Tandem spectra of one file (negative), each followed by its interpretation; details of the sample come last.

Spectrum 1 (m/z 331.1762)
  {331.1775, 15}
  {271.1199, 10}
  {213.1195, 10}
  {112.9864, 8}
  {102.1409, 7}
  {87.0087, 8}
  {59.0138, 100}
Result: Ion formula C16H27O7-; adduct and structure open. Estimated probability 0.98. RT = 363 s Energy setting: 30.
Peak formulas, by exact mass: 59.0138: C2H3O2- | 87.0087: C3H3O3- | 331.1775: C16H27O7- precursor

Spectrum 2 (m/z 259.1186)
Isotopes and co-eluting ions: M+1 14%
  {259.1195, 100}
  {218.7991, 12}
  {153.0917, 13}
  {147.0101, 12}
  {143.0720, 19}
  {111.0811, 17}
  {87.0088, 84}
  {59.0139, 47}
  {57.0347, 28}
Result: Ion formula C12H19O6-; adduct and structure open. Estimated probability 1.00. RT = 364 s Energy setting: 30.
Peak formulas, by exact mass: 57.0347: C3H5O- | 59.0139: C2H3O2- | 87.0088: C3H3O3- | 111.0811: C7H11O- | 143.0720: C7H11O3- | 153.0917: C9H13O2- | 259.1195: C12H19O6- precursor

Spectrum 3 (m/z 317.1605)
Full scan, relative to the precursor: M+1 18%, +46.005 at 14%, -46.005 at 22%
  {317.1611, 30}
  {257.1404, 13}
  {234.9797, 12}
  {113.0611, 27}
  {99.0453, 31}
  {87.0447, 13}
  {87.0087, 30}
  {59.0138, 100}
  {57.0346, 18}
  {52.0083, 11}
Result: Ion formula C15H25O7-; adduct and structure open. Estimated probability 0.92. RT = 364 s Energy setting: 30.
Peak formulas, by exact mass: 57.0346: C3H5O- | 59.0138: C2H3O2- | 87.0087: C3H3O3- | 87.0447: C4H7O2- | 99.0453: C5H7O2- | 113.0611: C6H9O2- | 257.1404: C13H21O5- (loss of C2H4O2) | 317.1611: C15H25O7- precursor

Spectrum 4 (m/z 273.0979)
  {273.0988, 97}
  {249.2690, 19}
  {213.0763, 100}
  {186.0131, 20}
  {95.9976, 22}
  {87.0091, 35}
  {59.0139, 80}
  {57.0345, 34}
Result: Ion formula C12H17O7-; adduct and structure open. Estimated probability 0.99. RT = 364 s Energy setting: 30.
Peak formulas, by exact mass: 57.0345: C3H5O- | 59.0139: C2H3O2- | 87.0091: C3H3O3- | 213.0763: C10H13O5- (loss of C2H4O2) | 273.0988: C12H17O7- precursor

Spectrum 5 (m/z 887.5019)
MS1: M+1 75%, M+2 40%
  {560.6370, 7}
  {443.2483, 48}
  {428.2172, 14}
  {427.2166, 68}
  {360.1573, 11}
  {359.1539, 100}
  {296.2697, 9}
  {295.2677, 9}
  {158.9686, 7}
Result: Not annotated. RT = 364 s Energy setting: 30.

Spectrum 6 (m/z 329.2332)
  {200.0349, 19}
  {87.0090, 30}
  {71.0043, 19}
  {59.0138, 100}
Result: Ion formula C18H33O5-; adduct and structure open. Estimated probability 0.90. RT = 365 s Energy setting: 30.
Peak formulas, by exact mass: 59.0138: C2H3O2- | 87.0090: C3H3O3-

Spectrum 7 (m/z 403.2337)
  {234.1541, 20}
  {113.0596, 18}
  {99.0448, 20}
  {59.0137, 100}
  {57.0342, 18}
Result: Ion formula C20H35O8-; adduct and structure open. Estimated probability 0.99. RT = 365 s Energy setting: 30.
Peak formulas, by exact mass: 57.0342: C3H5O- | 59.0137: C2H3O2- | 99.0448: C5H7O2-

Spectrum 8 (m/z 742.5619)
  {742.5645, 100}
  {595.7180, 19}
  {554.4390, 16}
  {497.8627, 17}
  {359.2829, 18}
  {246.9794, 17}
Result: Not annotated. RT = 365 s Energy setting: 30.

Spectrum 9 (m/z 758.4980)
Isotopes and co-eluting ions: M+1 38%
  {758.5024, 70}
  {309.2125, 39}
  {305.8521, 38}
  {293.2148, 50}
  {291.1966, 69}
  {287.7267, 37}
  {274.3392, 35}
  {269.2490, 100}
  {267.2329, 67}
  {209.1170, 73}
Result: No annotation. RT = 365 s Energy setting: 30.

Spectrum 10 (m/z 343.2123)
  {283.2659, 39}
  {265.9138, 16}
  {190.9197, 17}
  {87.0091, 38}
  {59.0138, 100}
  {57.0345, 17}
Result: Ion formula C18H31O6-; adduct and structure open. Estimated probability 0.98. RT = 365 s Energy setting: 30.
Peak formulas, by exact mass: 57.0345: C3H5O- | 59.0138: C2H3O2- | 87.0091: C3H3O3-

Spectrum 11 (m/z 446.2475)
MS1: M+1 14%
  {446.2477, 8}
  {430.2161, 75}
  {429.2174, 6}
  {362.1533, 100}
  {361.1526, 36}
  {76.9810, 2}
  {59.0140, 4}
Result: Unknown. RT = 365 s Energy setting: 30.

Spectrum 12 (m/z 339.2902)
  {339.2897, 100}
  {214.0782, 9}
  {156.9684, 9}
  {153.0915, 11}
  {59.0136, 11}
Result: Ion formula C21H39O3-; adduct and structure open. Estimated probability 0.92. RT = 365 s Energy setting: 30.
Peak formulas, by exact mass: 59.0136: C2H3O2- | 153.0915: C9H13O2- | 339.2897: C21H39O3- precursor

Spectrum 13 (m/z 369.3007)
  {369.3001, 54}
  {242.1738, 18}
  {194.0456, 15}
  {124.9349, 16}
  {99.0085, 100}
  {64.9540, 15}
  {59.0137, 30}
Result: Ion formula C22H41O4-; adduct and structure open. Estimated probability 0.92. RT = 365 s Energy setting: 30.
Peak formulas, by exact mass: 59.0137: C2H3O2- | 99.0085: C4H3O3- | 369.3001: C22H41O4- precursor
Candidates for C22H42O4 [M-H]-, with the chance of each: 4-octadecoxy-4-oxobutanoic acid, CCCCCCCCCCCCCCCCCCOC(=O)CCC(=O)O (0.38) | 4-(16-methylheptadecoxy)-4-oxobutanoic acid, CC(C)CCCCCCCCCCCCCCCOC(=O)CCC(=O)O (0.16) | 4-octadecan-9-yloxy-4-oxobutanoic acid, CCCCCCCCCC(CCCCCCCC)OC(=O)CCC(=O)O (0.05) | something else (0.41)

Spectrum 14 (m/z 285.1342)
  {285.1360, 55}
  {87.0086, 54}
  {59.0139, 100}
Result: Ion formula C14H21O6-; adduct and structure open. Estimated probability 0.98. RT = 366 s Energy setting: 30.
Peak formulas, by exact mass: 59.0139: C2H3O2- | 87.0086: C3H3O3- | 285.1360: C14H21O6- precursor

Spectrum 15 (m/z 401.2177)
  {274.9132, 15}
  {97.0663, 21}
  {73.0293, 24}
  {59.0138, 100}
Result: Ion formula C20H33O8-; adduct and structure open. Estimated probability 1.00. RT = 366 s Energy setting: 30.
Peak formulas, by exact mass: 59.0138: C2H3O2- | 73.0293: C3H5O2- | 97.0663: C6H9O-

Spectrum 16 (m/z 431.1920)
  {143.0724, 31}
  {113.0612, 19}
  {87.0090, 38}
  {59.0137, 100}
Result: Ion formula C20H31O10-; adduct and structure open. Estimated probability 0.95. RT = 366 s Energy setting: 30.
Peak formulas, by exact mass: 59.0137: C2H3O2- | 87.0090: C3H3O3- | 113.0612: C6H9O2-

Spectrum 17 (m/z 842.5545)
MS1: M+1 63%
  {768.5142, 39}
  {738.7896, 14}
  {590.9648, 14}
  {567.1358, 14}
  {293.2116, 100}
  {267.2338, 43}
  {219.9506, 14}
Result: Ion formula C45H81NO11P-; adduct and structure open. Likely class: Glycerophospholipids. Estimated probability 0.91. RT = 366 s Energy setting: 30.
Peak formulas, by exact mass: 219.9506: CH3NO10P- | 267.2338: C17H31O2- | 293.2116: C18H29O3-

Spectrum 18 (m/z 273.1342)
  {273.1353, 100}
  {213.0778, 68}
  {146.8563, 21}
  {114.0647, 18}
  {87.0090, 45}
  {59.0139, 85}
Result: Ion formula C13H21O6-; adduct and structure open. Estimated probability 0.94. RT = 367 s Energy setting: 30.
Peak formulas, by exact mass: 59.0139: C2H3O2- | 87.0090: C3H3O3- | 213.0778: C10H13O5- (loss of C3H8O) | 273.1353: C13H21O6- precursor

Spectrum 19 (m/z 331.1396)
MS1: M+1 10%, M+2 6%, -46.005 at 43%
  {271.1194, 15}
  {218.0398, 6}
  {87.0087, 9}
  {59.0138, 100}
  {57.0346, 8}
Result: Ion formula C15H23O8-; adduct and structure open. Estimated probability 0.99. RT = 367 s Energy setting: 30.
Peak formulas, by exact mass: 57.0346: C3H5O- | 59.0138: C2H3O2- | 87.0087: C3H3O3- | 271.1194: C13H19O6- (loss of C2H4O2)

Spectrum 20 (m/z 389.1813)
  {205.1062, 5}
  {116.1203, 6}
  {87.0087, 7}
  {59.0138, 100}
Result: Ion formula C18H29O9-; adduct and structure open. Estimated probability 0.95. RT = 367 s Energy setting: 30.
Peak formulas, by exact mass: 59.0138: C2H3O2- | 87.0087: C3H3O3-

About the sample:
Species: Caenorhabditis elegans
Instrument: Thermo Orbitrap ID-X Tribrid
Study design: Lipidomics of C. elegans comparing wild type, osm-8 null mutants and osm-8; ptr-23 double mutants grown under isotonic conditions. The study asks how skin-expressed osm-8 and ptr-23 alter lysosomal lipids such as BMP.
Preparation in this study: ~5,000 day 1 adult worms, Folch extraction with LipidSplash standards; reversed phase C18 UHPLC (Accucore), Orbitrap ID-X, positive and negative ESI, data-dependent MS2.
Method: negative mode lipidomics, C18
Material: whole worms (day 1 adults)
Time: day 1 adult
Genotype: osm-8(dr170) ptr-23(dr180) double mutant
Medium: NGM plates with OP50, 51 mM NaCl
Project: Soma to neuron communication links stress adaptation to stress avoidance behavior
